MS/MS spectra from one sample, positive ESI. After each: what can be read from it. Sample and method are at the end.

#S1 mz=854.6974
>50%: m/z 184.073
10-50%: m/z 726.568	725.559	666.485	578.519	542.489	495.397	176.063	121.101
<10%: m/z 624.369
[M+H]+ of PC O-42:3, C50H96NO7P (rule-based lipid annotation). Retention time: 8.6 min.
Annotated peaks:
- m/z 121.101 C9H13+
- m/z 495.397 C30H56O3P+

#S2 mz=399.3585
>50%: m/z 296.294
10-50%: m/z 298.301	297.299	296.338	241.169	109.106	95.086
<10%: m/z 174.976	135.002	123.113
Ion C23H47N2O3+, likely [M+H]+ of C23H46N2O3; structure open. Class: Carboxylic acids and derivatives. Retention time: 6.7 min.
Annotated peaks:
- m/z 95.086 C7H11+
- m/z 296.294 C19H38NO+
Structure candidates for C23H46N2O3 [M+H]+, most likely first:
- pendecamaine, CCCCCCCCCCCCCCCC(=O)NCCC[N+](C)(C)CC(=O)[O-], p=0.50
- none of these, p=0.50

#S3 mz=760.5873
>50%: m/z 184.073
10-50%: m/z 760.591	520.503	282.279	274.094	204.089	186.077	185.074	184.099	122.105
Lipid: PC 34:1 (C42H82NO8P, [M+H]+). Only the total of carbons and double bonds is known. Retention time: 7.5 min.
Annotated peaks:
- m/z 282.279 C18H36NO+
- m/z 760.591 C42H83NO8P+ (precursor)

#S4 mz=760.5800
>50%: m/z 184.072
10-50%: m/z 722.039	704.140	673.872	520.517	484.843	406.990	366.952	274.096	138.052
Level 3: PC 34:1 | C42H82NO8P | [M+H]+. Only the total of carbons and double bonds is known. Retention time: 7.0 min.
Annotated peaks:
- m/z 274.096 C12H19O5P+•

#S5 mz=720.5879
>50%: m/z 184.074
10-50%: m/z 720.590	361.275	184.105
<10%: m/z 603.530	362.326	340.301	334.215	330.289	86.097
Lipid: PC O-32:0 (C40H82NO7P, [M+H]+). Retention time: 9.6 min.
Annotated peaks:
- m/z 86.097 C5H12N+
- m/z 340.301 C24H38N+
- m/z 361.275 C23H37O3+
- m/z 362.326 C20H44NO4+
- m/z 720.590 C40H83NO7P+ (precursor)

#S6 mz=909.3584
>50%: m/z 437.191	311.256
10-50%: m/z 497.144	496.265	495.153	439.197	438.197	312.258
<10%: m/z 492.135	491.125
No annotation. Retention time: 6.1 min.

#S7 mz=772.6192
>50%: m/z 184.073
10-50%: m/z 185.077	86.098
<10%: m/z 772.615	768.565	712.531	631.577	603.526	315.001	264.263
Lipid: PC O-36:2 (C44H86NO7P, [M+H]+). Retention time: 8.7 min.
Annotated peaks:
- m/z 631.577 C38H80O4P+
- m/z 772.615 C44H87NO7P+ (precursor)

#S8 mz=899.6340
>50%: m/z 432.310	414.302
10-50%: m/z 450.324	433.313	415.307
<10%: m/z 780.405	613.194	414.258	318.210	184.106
Composition C52H87N2O10+; not identified further. Retention time: 5.6 min.
Annotated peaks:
- m/z 414.302 C26H40NO3+
- m/z 432.310 C26H42NO4+

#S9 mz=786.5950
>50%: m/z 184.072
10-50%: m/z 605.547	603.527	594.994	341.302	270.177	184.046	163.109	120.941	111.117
phosphatidylcholine; PC 36:2; C44H84NO8P; [M+H]+. Retention time: 7.2 min.
Annotated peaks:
- m/z 111.117 C8H15+
- m/z 605.547 C39H73O4+

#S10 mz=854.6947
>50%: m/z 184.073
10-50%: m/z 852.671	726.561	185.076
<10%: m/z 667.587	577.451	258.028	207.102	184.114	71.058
Lipid: PC O-42:3 (C50H96NO7P, [M+H]+). Sum composition; the individual chains are not resolved. Retention time: 9.4 min.
Annotated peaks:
- m/z 207.102 C12H15O3+

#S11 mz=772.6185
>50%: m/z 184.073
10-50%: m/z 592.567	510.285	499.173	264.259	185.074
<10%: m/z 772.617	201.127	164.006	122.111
[M+H]+ of PC O-36:2, C44H86NO7P (rule-based lipid annotation). Retention time: 7.6 min.
Annotated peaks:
- m/z 201.127 C14H17O+
- m/z 592.567 C38H74NO3+
- m/z 772.617 C44H87NO7P+ (precursor)

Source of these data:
Species: Homo sapiens
MS platform: maXis
Preparation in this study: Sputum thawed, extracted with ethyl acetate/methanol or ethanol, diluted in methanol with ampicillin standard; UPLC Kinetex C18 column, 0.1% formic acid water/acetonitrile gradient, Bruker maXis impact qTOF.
Material: sputum
Method: C18 reversed-phase, positive ESI, maXis qTOF
Study: Cross Sectional CF Sputum Samples
Keywords: cystic fibrosis, sputum
